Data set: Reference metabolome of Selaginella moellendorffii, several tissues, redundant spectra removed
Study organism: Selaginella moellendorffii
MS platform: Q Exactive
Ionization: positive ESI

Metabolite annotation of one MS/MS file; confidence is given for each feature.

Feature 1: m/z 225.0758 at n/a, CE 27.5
91.0548:20 [C7H7+ benzyl/tropylium],119.0494:53 [C8H7O+ (C3H6O4 lost)],147.0441:57 [C9H7O2+ coumaroyl acylium],157.0401:6,161.0962:3,175.0391:87 [C10H7O3+ (CH6O2 lost)],179.0704:6 [C10H11O3+ (CH2O2 lost)],192.0418:30 [C10H8O4+•],207.0653:100 [C11H11O4+ (H2O lost)]
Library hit: Sinapic acid; C11H12O5; [M+H]+; c1(OC)cc(C=CC(=O)O)cc(OC)c1O. A positional isomer or stereoisomer could give the same spectrum. Belongs to Cinnamic acids and derivatives.

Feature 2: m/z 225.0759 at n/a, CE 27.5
91.0548:21 [C7H7+ benzyl/tropylium],95.0498:4 [C6H7O+ (C5H6O4 lost)],119.0494:50 [C8H7O+ (C3H6O4 lost)],123.0443:6 [C7H7O2+ (C4H6O3 lost)],147.0441:49 [C9H7O2+ coumaroyl acylium],155.0700:4,157.0396:4,164.0467:4,175.0390:83 [C10H7O3+ (CH6O2 lost)],179.0706:5 [C10H11O3+ (CH2O2 lost)],183.0654:6 [C9H11O4+ (C2H2O lost)],192.0417:30 [C10H8O4+•],207.0653:100 [C11H11O4+ (H2O lost)]
[M+H]+, C11H12O5, OC(=O)C=Cc1cc(OC)c(O)c(OC)c1, Sinapic acid [level 2] Stereochemistry is not determined. Belongs to Phenylpropanoids and polyketides > Cinnamic acids and derivatives.

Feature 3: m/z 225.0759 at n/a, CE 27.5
84.0563:4,91.0549:14 [C7H7+ (C4H6O5 lost)],109.0653:3 [C7H9O+ (C4H4O4 lost)],119.0495:22 [C8H7O+ (C3H6O4 lost)],123.0442:6 [C7H7O2+ (C4H6O3 lost)],136.0520:8,137.0598:28 [C8H9O2+ (C3H4O3 lost)],147.0441:22 [C9H7O2+ (C2H6O3 lost)],151.0755:22 [C9H11O2+ (C2H2O3 lost)],155.0705:4,165.0547:12 [C9H9O3+ (C2H4O2 lost)],175.0391:25 [C10H7O3+ (CH6O2 lost)],179.0704:100 [C10H11O3+ (CH2O2 lost)],183.0654:7,192.0422:9,197.0813:5,207.0653:29 [C11H11O4+ (H2O lost)],225.0757:24 [C11H13O5+ precursor]
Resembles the [M+H]+ spectrum of 4,6,8-trihydroxy-3-methyl-3,4-dihydroisochromen-1-one (CC1OC(=O)c2c(O)cc(O)cc2C1O, m/z 211.0601); the precursor differs by +CH2. Ion C11H13O5+, neutral C11H12O5. The formula is firmer than the structure.

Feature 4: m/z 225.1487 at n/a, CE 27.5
57.0709:4 [C4H9+ (C9H12O3 lost)],67.0551:13 [C5H7+ (C8H14O3 lost)],81.0706:4 [C6H9+ (C7H12O3 lost)],85.0293:5,85.0655:10 [C5H9O+ (C8H12O2 lost)],93.0705:5 [C7H9+ (C6H12O3 lost)],95.0499:3 [C6H7O+ (C7H14O2 lost)],95.0861:100 [C7H11+ (C6H10O3 lost)],105.0704:4 [C8H9+ (C5H12O3 lost)],107.0860:10 [C8H11+ (C5H10O3 lost)],109.0654:4 [C7H9O+ (C6H12O2 lost)],109.1017:3 [C8H13+ (C5H8O3 lost)],113.0600:7 [C6H9O2+ (C7H12O lost)],119.0859:14 [C9H11+ (C4H10O3 lost)],121.1015:7 [C9H13+ (C4H8O3 lost)],123.0807:33 [C8H11O+ (C5H10O2 lost)],123.1170:9 [C9H15+ (C4H6O3 lost)],135.1170:12 [C10H15+ (C3H6O3 lost)],147.1170:5 [C11H15+ (C2H6O3 lost)],149.0962:18,161.1326:8 [C12H17+ (CH2O2 + H2O lost)],165.1275:5 [C11H17O+ (C2H4O2 lost)],189.1277:6,207.1380:8
Level 3: related to the [M+H]+ ion of Jasmonic acid, CCC=CCC1C(=O)CCC1CC(=O)O, with +CH2 (+14.0157 Da). That gives C13H20O3 ([M+H]+). Treat the relationship as a lead only.

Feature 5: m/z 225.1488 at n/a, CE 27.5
71.0500:22 [C4H7O+ (C9H14O2 lost)],81.0706:5 [C6H9+ (C7H12O3 lost)],83.0499:3,83.0863:7 [C6H11+ (C7H10O3 lost)],95.0862:6 [C7H11+ (C6H10O3 lost)],97.0652:7 [C6H9O+ (C7H12O2 lost)],99.0446:100 [C5H7O2+ (C8H14O lost)],105.0705:3,107.0860:30 [C8H11+ (C5H10O3 lost)],109.0653:22 [C7H9O+ (C6H12O2 lost)],113.0965:6 [C7H13O+ (C6H8O2 lost)],121.1015:13 [C9H13+ (C4H8O3 lost)],123.0808:18 [C8H11O+ (C5H10O2 lost)],123.1171:15 [C9H15+ (C4H6O3 lost)],125.0964:9 [C8H13O+ (C5H8O2 lost)],139.1125:4 [C9H15O+ (C4H6O2 lost)],147.1171:8 [C11H15+ (C2H6O3 lost)],149.0963:14 [C10H13O+ (C3H8O2 lost)],165.1276:16 [C11H17O+ (C2H4O2 lost)],167.1067:29 [C10H15O2+ (C3H6O lost)],179.1431:3,183.1380:43 [C11H19O2+ (C2H2O lost)],189.1279:3,207.1376:7 [C13H19O2+ (H2O lost)],225.1486:28 [C13H21O3+ precursor]
The ion is C13H21O3+.

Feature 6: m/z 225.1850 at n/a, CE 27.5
55.0552:47 [C4H7+ (C10H18O2 lost)],67.0551:68 [C5H7+ (C9H18O2 lost)],69.0707:58 [C5H9+ (C9H16O2 lost)],81.0707:91 [C6H9+ (C8H16O2 lost)],83.0863:55 [C6H11+ (C8H14O2 lost)],91.0549:26 [C7H7+ (C7H18O2 lost)],93.0704:33 [C7H9+ (C7H16O2 lost)],95.0861:100 [C7H11+ (C7H14O2 lost)],97.0654:29 [C6H9O+ (C8H16O lost)],97.1018:52 [C7H13+ (C7H12O2 lost)],101.9503:74,105.0705:21 [C8H9+ (C6H16O2 lost)],107.0860:43 [C8H11+ (C6H14O2 lost)],109.1017:69 [C8H13+ (C6H12O2 lost)],111.0810:23 [C7H11O+ (C7H14O lost)],119.0855:36 [C9H11+ (C5H14O2 lost)],119.9606:26,121.1014:29 [C9H13+ (C5H12O2 lost)],123.1171:33 [C9H15+ (C5H10O2 lost)],133.1013:60,138.0678:34,147.1168:30 [C11H15+ (C3H10O2 lost)],153.0546:59,160.9870:23,165.1641:21 [C12H21+ (C2H4O2 lost)],189.1639:86 [C14H21+ (2 H2O lost)],207.1747:43 [C14H23O+ (H2O lost)],225.1840:29 [C14H25O2+ precursor]
The ion is C14H25O2+.

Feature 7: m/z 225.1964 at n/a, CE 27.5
97.0652:11 [C6H9O+ (C7H16N2 lost)],112.1125:7 [C7H14N+ (C6H11NO lost)],126.0916:11 [C7H12NO+ (C6H13N lost)],126.1280:7 [C8H16N+ (C5H9NO lost)],127.1317:5,154.1227:100 [C9H16NO+ (C4H9N lost)],225.1961:57 [C13H25N2O+ precursor]
Ion C13H25N2O+, likely [M+H]+ of C13H24N2O; structure open.
Ranked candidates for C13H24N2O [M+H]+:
  CCCC=CC(=O)NCCCN1CCCC1 (in silico), p=7%
  N-(3-pyrrolidin-1-ylpropyl)cyclopentanecarboxamide, O=C(NCCCN1CCCC1)C1CCCC1, p=4%
  none of these, p=89%

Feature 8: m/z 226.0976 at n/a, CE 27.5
79.0550:13 [C6H7+ (C7H5N3O lost)],95.0497:3,102.9688:15,107.0497:46 [C7H7O+ (C6H5N3 lost)],120.0560:53 [C6H6N3+ (C7H6O lost)],120.9791:8,138.9893:3,162.0052:3,183.0679:7 [C12H9NO+•],226.0975:100 [C13H12N3O+ precursor]
[M+H]+, C13H11N3O, Cc1ccc(O)c(-n2nc3ccccc3n2)c1, Drometrizole [level 2]

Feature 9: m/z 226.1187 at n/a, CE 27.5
84.0563:100 [C3H6N3+ (C7H10O3 lost)],168.0767:3,180.1136:3,208.1082:12 [C10H14N3O2+ (H2O lost)],226.1187:74 [C10H16N3O3+ precursor]
Ion C10H16N3O3+, likely [M+H]+ of C10H15N3O3; structure open.

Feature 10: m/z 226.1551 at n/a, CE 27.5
84.0564:100 [C3H6N3+ (C8H14O2 lost)],208.1445:4,226.1550:46 [C11H20N3O2+ precursor]
Ion C11H20N3O2+, likely [M+H]+ of C11H19N3O2; structure open.

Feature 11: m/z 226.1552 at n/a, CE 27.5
84.0564:100 [C3H6N3+ (C8H14O2 lost)],208.1446:10 [C11H18N3O+ (H2O lost)],226.1552:61 [C11H20N3O2+ precursor]
Ion C11H20N3O2+, likely [M+H]+ of C11H19N3O2; structure open.

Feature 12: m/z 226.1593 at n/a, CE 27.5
69.0707:2,144.0808:5 [C10H10N+ (C6H10 lost)],157.0885:3,158.0965:4 [C11H12N+ (C5H8 lost)],168.0806:3 [C12H10N+ (C4H10 lost)],169.0882:2,170.0965:20 [C12H12N+ (C4H8 lost)],182.0963:10 [C13H12N+ (C3H8 lost)],183.1044:58 [C13H13N+•],184.1123:22 [C13H14N+ (C3H6 lost)],196.1124:8 [C14H14N+ (C2H6 lost)],197.1199:6 [C14H15N+•],211.1365:5,226.1591:100 [C16H20N+ precursor]
The ion is C16H20N+.

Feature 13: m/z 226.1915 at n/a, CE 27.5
56.0504:4 [C3H6N+ (C9H18N2O lost)],70.0659:11 [C4H8N+ (C8H16N2O lost)],72.0816:100 [C4H10N+ (C8H14N2O lost)],100.0759:8 [C5H10NO+ (C7H14N2 lost)],110.0604:12 [C6H8NO+ (C6H16N2 lost)],110.0968:52 [C7H12N+ (C5H12N2O lost)],112.0763:5 [C6H10NO+ (C6H14N2 lost)],127.1233:19 [C7H15N2+ (C5H9NO lost)],138.0915:98 [C8H12NO+ (C4H12N2 lost)],140.1071:54 [C8H14NO+ (C4H10N2 lost)],155.1183:13 [C8H15N2O+ (C4H9N lost)],157.1335:22 [C8H17N2O+ (C4H7N lost)],209.1650:29 [C12H21N2O+ (NH3 lost)],226.1913:78 [C12H24N3O+ precursor]
Ion C12H24N3O+, likely [M+H]+ of C12H23N3O; structure open.
Ranked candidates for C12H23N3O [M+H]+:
  C#CCCC(=O)NCCCNCCCCN (in silico), p=9%
  C#CCCC(=O)NCCCCNCCCN (in silico), p=3%
  none of these, p=88%

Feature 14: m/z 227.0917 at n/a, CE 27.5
107.0496:4 [C7H7O+ (C4H8O4 lost)],149.0600:5 [C9H9O2+ (C2H6O3 lost)],167.0704:100 [C9H11O3+ (C2H4O2 lost)],177.0549:5 [C10H9O3+ (CH6O2 lost)],209.0810:4
Ion C11H15O5+, likely [M+H]+ of C11H14O5; structure open.

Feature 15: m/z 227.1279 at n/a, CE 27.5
55.0552:11 [C4H7+ (C8H12O4 lost)],67.0551:12 [C5H7+ (C7H12O4 lost)],69.0706:8 [C5H9+ (C7H10O4 lost)],79.0550:17 [C6H7+ (C6H12O4 lost)],81.0707:21 [C6H9+ (C6H10O4 lost)],83.0862:15,91.0547:6 [C7H7+ (C5H12O4 lost)],93.0705:40 [C7H9+ (C5H10O4 lost)],95.0498:9 [C6H7O+ (C6H12O3 lost)],95.0861:47 [C7H11+ (C5H8O4 lost)],99.0445:7 [C5H7O2+ (C7H12O2 lost)],105.0703:6 [C8H9+ (C4H10O4 lost)],107.0498:8 [C7H7O+ (C5H12O3 lost)],107.0860:30 [C8H11+ (C4H8O4 lost)],117.0703:7 [C9H9+ (C3H10O4 lost)],119.0859:13 [C9H11+ (C3H8O4 lost)],121.0651:9 [C8H9O+ (C4H10O3 lost)],121.1016:18 [C9H13+ (C3H6O4 lost)],135.1170:75 [C10H15+ (C2H4O4 lost)],145.1013:42 [C11H13+ (CH6O4 lost)],158.0961:5,163.1118:97 [C11H15O+ (CH2O2 + H2O lost)],167.0703:22 [C9H11O3+ (C3H8O lost)],172.0994:22,177.0549:7,181.1223:18 [C11H17O2+ (CH2O2 lost)],184.0992:20,227.1277:100 [C12H19O4+ precursor]
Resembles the [M+H]+ spectrum of Dihydroactinidiolide (CC1(C)CCCC2(C)OC(=O)C=C12, m/z 181.1223); the precursor differs by +CH2O2. Formula C12H18O4, [M+H]+. The link is tentative.

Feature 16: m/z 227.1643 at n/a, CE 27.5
55.0190:8,55.0552:30 [C4H7+ (C9H16O3 lost)],67.0551:27 [C5H7+ (C8H16O3 lost)],69.0341:5 [C4H5O+ (C9H18O2 lost)],69.0708:8 [C5H9+ (C8H14O3 lost)],71.0500:48 [C4H7O+ (C9H16O2 lost)],79.0551:15 [C6H7+ (C7H16O3 lost)],81.0707:25 [C6H9+ (C7H14O3 lost)],83.0863:28 [C6H11+ (C7H12O3 lost)],85.0652:5 [C5H9O+ (C8H14O2 lost)],87.0449:8 [C4H7O2+ (C9H16O lost)],93.0705:16 [C7H9+ (C6H14O3 lost)],95.0861:12 [C7H11+ (C6H12O3 lost)],97.0653:85 [C6H9O+ (C7H14O2 lost)],97.1017:69 [C7H13+ (C6H10O3 lost)],107.0861:22 [C8H11+ (C5H12O3 lost)],109.1015:15 [C8H13+ (C5H10O3 lost)],125.0963:54 [C8H13O+ (C5H10O2 lost)],135.0809:10,135.1171:9 [C10H15+ (C3H8O3 lost)],149.1323:6 [C11H17+ (C2H6O3 lost)],159.1172:8 [C12H15+ (CH8O3 lost)],167.0703:13,177.1273:9 [C12H17O+ (CH6O2 lost)],184.0996:17,189.1119:8,195.1380:41 [C12H19O2+ (CH4O lost)],227.1638:100 [C13H23O3+ precursor]
The ion is C13H23O3+.

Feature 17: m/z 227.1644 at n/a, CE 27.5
71.0499:25 [C4H7O+ (C9H16O2 lost)],81.0706:25 [C6H9+ (C7H14O3 lost)],93.0705:30 [C7H9+ (C6H14O3 lost)],95.0497:100 [C6H7O+ (C7H16O2 lost)],95.0862:27 [C7H11+ (C6H12O3 lost)],97.0653:43 [C6H9O+ (C7H14O2 lost)],99.0809:49 [C6H11O+ (C7H12O2 lost)],105.0703:23 [C8H9+ (C5H14O3 lost)],107.0860:42 [C8H11+ (C5H12O3 lost)],109.0652:54 [C7H9O+ (C6H14O2 lost)],109.1016:24 [C8H13+ (C5H10O3 lost)],111.0807:19 [C7H11O+ (C6H12O2 lost)],119.0859:19 [C9H11+ (C4H12O3 lost)],121.1014:62 [C9H13+ (C4H10O3 lost)],125.0963:33 [C8H13O+ (C5H10O2 lost)],127.0756:27 [C7H11O2+ (C6H12O lost)],131.0858:23 [C10H11+ (C3H12O3 lost)],133.1013:95 [C10H13+ (C3H10O3 lost)],139.1119:20 [C9H15O+ (C4H8O2 lost)],147.1168:38 [C11H15+ (C2H8O3 lost)],153.0910:49 [C9H13O2+ (C4H10O lost)],167.0702:22,171.1017:29 [C9H15O3+ (C4H8 lost)],173.1325:43 [C13H17+ (3 H2O lost)],181.0865:19,191.1430:32 [C13H19O+ (2 H2O lost)],209.1536:33 [C13H21O2+ (H2O lost)],227.1637:97 [C13H23O3+ precursor]
Ion C13H23O3+, likely [M+H]+ of C13H22O3; structure open.

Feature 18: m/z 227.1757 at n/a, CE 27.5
69.0706:5 [C5H9+ (C7H14N2O2 lost)],79.0550:3 [C6H7+ (C6H16N2O2 lost)],96.0813:29 [C6H10N+ (C6H13NO2 lost)],97.0652:1 [C6H9O+ (C6H14N2O lost)],113.1077:6 [C6H13N2+ (C6H10O2 lost)],114.0917:21 [C6H12NO+ (C6H11NO lost)],115.0755:1 [C6H11O2+ (C6H12N2 lost)],209.1649:19 [C12H21N2O+ (H2O lost)],227.1753:100 [C12H23N2O2+ precursor]
The ion is C12H23N2O2+.

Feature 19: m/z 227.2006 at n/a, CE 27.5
55.0553:32 [C4H7+ (C10H20O2 lost)],57.0709:42 [C4H9+ (C10H18O2 lost)],67.0552:22 [C5H7+ (C9H20O2 lost)],69.0707:100 [C5H9+ (C9H18O2 lost)],71.0864:31 [C5H11+ (C9H16O2 lost)],79.0550:6 [C6H7+ (C8H20O2 lost)],81.0706:34 [C6H9+ (C8H18O2 lost)],83.0863:72 [C6H11+ (C8H16O2 lost)],85.1016:17 [C6H13+ (C8H14O2 lost)],93.0706:29 [C7H9+ (C7H18O2 lost)],95.0861:54 [C7H11+ (C7H16O2 lost)],97.0654:24 [C6H9O+ (C8H18O lost)],97.1018:50 [C7H13+ (C7H14O2 lost)],107.0859:23 [C8H11+ (C6H16O2 lost)],109.1016:36 [C8H13+ (C6H14O2 lost)],111.0808:15 [C7H11O+ (C7H16O lost)],111.1172:17 [C8H15+ (C6H12O2 lost)],115.0754:5 [C6H11O2+ (C8H16 lost)],121.1015:36 [C9H13+ (C5H14O2 lost)],123.1174:9 [C9H15+ (C5H12O2 lost)],125.0961:18 [C8H13O+ (C6H14O lost)],135.1168:40,139.1122:21 [C9H15O+ (C5H12O lost)],149.1325:25 [C11H17+ (C3H10O2 lost)],153.1272:14 [C10H17O+ (C4H10O lost)],184.0997:5,191.1793:63 [C14H23+ (2 H2O lost)],209.1893:22
The ion is C14H27O2+.

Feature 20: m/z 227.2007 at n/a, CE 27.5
55.0553:39 [C4H7+ (C10H20O2 lost)],57.0709:49 [C4H9+ (C10H18O2 lost)],67.0552:27 [C5H7+ (C9H20O2 lost)],69.0707:100 [C5H9+ (C9H18O2 lost)],71.0864:27 [C5H11+ (C9H16O2 lost)],79.0550:16 [C6H7+ (C8H20O2 lost)],81.0707:40 [C6H9+ (C8H18O2 lost)],83.0862:67 [C6H11+ (C8H16O2 lost)],85.1018:16 [C6H13+ (C8H14O2 lost)],93.0703:31 [C7H9+ (C7H18O2 lost)],95.0862:53 [C7H11+ (C7H16O2 lost)],97.0654:26 [C6H9O+ (C8H18O lost)],97.1018:45 [C7H13+ (C7H14O2 lost)],107.0861:34 [C8H11+ (C6H16O2 lost)],109.1017:36 [C8H13+ (C6H14O2 lost)],111.0807:13 [C7H11O+ (C7H16O lost)],111.1173:17 [C8H15+ (C6H12O2 lost)],121.1016:35 [C9H13+ (C5H14O2 lost)],125.0963:14 [C8H13O+ (C6H14O lost)],135.1171:43,139.1118:16 [C9H15O+ (C5H12O lost)],149.1325:14 [C11H17+ (C3H10O2 lost)],153.1274:11 [C10H17O+ (C4H10O lost)],184.0994:73,186.1854:12,191.1790:40 [C14H23+ (2 H2O lost)],209.1897:32 [C14H25O+ (H2O lost)],213.0589:14
The ion is C14H27O2+.
